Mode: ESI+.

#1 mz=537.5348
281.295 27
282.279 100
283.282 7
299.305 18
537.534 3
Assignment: C34H69N2O2+; most likely C34H68N2O2 as [M+H]+. No structure assigned. Elutes at 13.0 min.
Candidates for C34H68N2O2 [M+H]+, with the chance of each: 0.54 N-[2-(hexadecanoylamino)ethyl]hexadecanamide, CCCCCCCCCCCCCCCC(=O)NCCNC(=O)CCCCCCCCCCCCCCC; 0.46 none of these

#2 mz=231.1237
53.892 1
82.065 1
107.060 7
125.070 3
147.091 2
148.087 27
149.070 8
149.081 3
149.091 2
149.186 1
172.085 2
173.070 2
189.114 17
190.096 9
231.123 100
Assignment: Ion formula C12H15N4O+; adduct and structure open. Elutes at 5.8 min.

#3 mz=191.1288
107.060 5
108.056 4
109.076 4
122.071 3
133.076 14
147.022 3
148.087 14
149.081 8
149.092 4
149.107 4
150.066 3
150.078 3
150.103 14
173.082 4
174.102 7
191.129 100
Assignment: Ion formula C10H15N4+; adduct and structure open. Elutes at 5.9 min.

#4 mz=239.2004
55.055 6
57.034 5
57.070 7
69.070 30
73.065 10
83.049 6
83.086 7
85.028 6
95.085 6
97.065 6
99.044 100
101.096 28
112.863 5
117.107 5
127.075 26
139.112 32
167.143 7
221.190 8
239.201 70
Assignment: Ion formula C15H27O2+; adduct and structure open. Elutes at 10.6 min.

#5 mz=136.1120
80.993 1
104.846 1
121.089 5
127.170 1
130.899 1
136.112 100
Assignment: Ion formula C9H14N+; adduct and structure open. Elutes at 2.7 min.

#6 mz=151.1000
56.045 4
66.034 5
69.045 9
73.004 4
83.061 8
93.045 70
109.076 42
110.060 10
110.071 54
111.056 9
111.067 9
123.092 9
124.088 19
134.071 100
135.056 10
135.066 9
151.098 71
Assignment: Ion formula C7H11N4+; adduct and structure open. Elutes at 13.9 min.

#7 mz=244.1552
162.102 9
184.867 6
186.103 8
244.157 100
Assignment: Ion formula C13H18N5+; adduct and structure open. Another ion of the same compound would help confirm this. Elutes at 5.9 min.

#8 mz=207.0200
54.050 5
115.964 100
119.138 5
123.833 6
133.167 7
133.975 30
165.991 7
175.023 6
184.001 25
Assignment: No annotation. Elutes at 12.2 min.

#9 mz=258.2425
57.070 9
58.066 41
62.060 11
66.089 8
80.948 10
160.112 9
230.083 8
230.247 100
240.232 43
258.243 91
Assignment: C15H32NO2+; most likely C15H31NO2 as [M+H]+. No structure assigned. Elutes at 2.6 min.
Candidates for C15H31NO2 [M+H]+, with the chance of each: 0.20 CCCCCCCCCCCCN(C=O)CCO (in silico); 0.80 none of these

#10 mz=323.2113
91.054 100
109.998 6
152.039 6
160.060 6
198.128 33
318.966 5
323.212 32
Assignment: C21H27N2O+; most likely C21H26N2O as [M+H]+. No structure assigned. Elutes at 10.5 min.
Candidates for C21H26N2O [M+H]+, with the chance of each: 0.33 CCC(=O)N(c1ccccc1)C1CCN(Cc2ccccc2)CC1; 0.05 3-Cyclohexyl-1,1-dibenzylurea, O=C(NC1CCCCC1)N(Cc1ccccc1)Cc1ccccc1; 0.62 none of these

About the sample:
Acquired on: Q Exactive
Study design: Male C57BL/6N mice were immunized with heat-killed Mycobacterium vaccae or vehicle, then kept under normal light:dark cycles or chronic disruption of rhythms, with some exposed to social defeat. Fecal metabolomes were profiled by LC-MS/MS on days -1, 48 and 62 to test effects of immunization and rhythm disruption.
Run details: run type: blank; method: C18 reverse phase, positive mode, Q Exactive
Dataset: ONR Primary - Stool
Repository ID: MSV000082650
